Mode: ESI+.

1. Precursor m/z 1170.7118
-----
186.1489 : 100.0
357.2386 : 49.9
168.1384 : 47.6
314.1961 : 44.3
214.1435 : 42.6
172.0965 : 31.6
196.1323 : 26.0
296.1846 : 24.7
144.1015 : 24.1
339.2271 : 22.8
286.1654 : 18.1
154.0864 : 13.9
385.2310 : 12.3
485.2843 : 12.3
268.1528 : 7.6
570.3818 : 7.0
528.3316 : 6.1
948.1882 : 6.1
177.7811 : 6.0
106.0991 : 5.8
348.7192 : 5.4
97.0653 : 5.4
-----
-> Likely formula C57H96N6O18 ([M+NH4]+, ion C57H100N7O18+). tR 12.7 min.
Assigned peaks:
  97.0653 C6H9O+
  144.1015 C7H14NO2+
  154.0864 C8H12NO2+
  168.1384 C10H18NO+
  172.0965 C8H14NO3+
  186.1489 C10H20NO2+
  196.1323 C9H16N4O+•
  214.1435 C11H20NO3+
  268.1528 C10H18N7O2+
  286.1654 C14H24NO5+
  296.1846 C14H24N4O3+•
  314.1961 C16H28NO5+
  357.2386 C18H33N2O5+
  485.2843 C36H37O+

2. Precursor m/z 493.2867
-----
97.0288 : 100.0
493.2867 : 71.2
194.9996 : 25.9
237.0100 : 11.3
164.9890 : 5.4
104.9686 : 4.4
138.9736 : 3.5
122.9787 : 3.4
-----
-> No confident match or formula. tR 12.6 min.

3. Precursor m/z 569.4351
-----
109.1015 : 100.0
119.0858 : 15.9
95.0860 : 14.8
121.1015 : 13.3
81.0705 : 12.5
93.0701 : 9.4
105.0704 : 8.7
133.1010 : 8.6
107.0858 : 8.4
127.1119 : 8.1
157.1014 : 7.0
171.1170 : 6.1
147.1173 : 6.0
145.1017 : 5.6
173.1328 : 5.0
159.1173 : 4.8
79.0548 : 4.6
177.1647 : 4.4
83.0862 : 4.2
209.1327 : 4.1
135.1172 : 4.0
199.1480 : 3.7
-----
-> The ion is C40H57O2+. tR 13.0 min.
Assigned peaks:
  79.0548 C6H7+
  81.0705 C6H9+
  83.0862 C6H11+
  93.0701 C7H9+
  95.0860 C7H11+
  105.0704 C8H9+
  107.0858 C8H11+
  109.1015 C8H13+
  119.0858 C9H11+
  121.1015 C9H13+
  127.1119 C8H15O+
  133.1010 C10H13+
  135.1172 C10H15+
  145.1017 C11H13+
  147.1173 C11H15+
  157.1014 C12H13+
  159.1173 C12H15+
  171.1170 C13H15+
  173.1328 C13H17+
  177.1647 C13H21+
  209.1327 C16H17+

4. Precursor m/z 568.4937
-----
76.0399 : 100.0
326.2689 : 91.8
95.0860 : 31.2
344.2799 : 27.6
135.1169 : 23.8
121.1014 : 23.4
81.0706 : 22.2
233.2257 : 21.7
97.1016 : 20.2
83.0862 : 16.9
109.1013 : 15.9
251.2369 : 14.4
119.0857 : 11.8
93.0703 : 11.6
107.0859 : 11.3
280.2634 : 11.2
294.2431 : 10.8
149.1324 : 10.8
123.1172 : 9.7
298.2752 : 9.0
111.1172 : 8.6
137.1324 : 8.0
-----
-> Likely formula C34H65NO5 ([M+H]+, ion C34H66NO5+). tR 12.8 min.
Ranked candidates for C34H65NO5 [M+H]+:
  CC(C)CCCCCCCCCCCC(=O)OC(CCCCCCCCCCCC(C)C)CC(=O)NCC(=O)O 48%
  not listed 52%
Assigned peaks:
  76.0399 C2H6NO2+
  81.0706 C6H9+
  83.0862 C6H11+
  93.0703 C7H9+
  95.0860 C7H11+
  97.1016 C7H13+
  107.0859 C8H11+
  109.1013 C8H13+
  111.1172 C8H15+
  119.0857 C9H11+
  121.1014 C9H13+
  123.1172 C9H15+
  135.1169 C10H15+
  137.1324 C10H17+
  149.1324 C11H17+
  233.2257 C17H29+
  251.2369 C17H31O+
  280.2634 C18H34NO+
  294.2431 C18H32NO2+
  298.2752 C18H36NO2+
  326.2689 C19H36NO3+
  344.2799 C19H38NO4+

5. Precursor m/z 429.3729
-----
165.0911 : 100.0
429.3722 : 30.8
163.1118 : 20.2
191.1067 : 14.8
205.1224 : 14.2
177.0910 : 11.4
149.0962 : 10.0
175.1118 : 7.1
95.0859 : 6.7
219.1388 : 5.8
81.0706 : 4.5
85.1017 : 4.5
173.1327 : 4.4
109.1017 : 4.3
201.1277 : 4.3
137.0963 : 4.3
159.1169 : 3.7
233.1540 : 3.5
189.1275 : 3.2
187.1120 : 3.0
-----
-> The ion is C29H49O2+. Class: Prenol lipids. tR 13.0 min.
Assigned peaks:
  81.0706 C6H9+
  85.1017 C6H13+
  95.0859 C7H11+
  109.1017 C8H13+
  137.0963 C9H13O+
  149.0962 C10H13O+
  163.1118 C11H15O+
  165.0911 C10H13O2+
  173.1327 C13H17+
  175.1118 C12H15O+
  177.0910 C11H13O2+
  191.1067 C12H15O2+
  201.1277 C14H17O+
  205.1224 C13H17O2+
  219.1388 C14H19O2+
  429.3722 C29H49O2+ precursor

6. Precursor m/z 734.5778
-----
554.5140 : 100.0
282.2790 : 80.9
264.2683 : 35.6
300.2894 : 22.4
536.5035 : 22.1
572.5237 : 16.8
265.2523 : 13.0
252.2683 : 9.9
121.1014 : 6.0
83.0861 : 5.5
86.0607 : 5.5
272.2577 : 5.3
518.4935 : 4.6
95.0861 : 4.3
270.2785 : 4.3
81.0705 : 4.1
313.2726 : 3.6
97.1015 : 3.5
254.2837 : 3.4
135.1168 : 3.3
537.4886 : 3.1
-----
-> Likely formula C40H79NO10 ([M+H]+, ion C40H80NO10+). tR 12.7 min.
Assigned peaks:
  81.0705 C6H9+
  83.0861 C6H11+
  86.0607 C4H8NO+
  95.0861 C7H11+
  121.1014 C9H13+
  252.2683 C17H34N+
  264.2683 C18H34N+
  265.2523 C18H33O+
  270.2785 C17H36NO+
  282.2790 C18H36NO+
  300.2894 C18H38NO2+
  536.5035 C34H66NO3+
  554.5140 C34H68NO4+
  572.5237 C34H70NO5+

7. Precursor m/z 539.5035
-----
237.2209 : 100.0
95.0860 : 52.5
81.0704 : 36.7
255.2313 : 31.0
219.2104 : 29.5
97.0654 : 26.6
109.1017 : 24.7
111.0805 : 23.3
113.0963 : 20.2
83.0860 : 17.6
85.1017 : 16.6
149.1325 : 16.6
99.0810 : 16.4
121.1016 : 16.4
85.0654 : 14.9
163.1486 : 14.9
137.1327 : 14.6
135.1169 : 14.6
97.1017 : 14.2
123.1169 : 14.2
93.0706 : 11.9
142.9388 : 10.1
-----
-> The ion is C34H67O4+. tR 12.7 min.
Assigned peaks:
  81.0704 C6H9+
  83.0860 C6H11+
  85.0654 C5H9O+
  85.1017 C6H13+
  93.0706 C7H9+
  95.0860 C7H11+
  97.0654 C6H9O+
  97.1017 C7H13+
  99.0810 C6H11O+
  109.1017 C8H13+
  111.0805 C7H11O+
  113.0963 C7H13O+
  121.1016 C9H13+
  123.1169 C9H15+
  135.1169 C10H15+
  137.1327 C10H17+
  149.1325 C11H17+
  163.1486 C12H19+
  219.2104 C16H27+
  237.2209 C16H29O+
  255.2313 C16H31O2+

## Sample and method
Source given for the study: environmental samples
Instrument: Q Exactive
Preparation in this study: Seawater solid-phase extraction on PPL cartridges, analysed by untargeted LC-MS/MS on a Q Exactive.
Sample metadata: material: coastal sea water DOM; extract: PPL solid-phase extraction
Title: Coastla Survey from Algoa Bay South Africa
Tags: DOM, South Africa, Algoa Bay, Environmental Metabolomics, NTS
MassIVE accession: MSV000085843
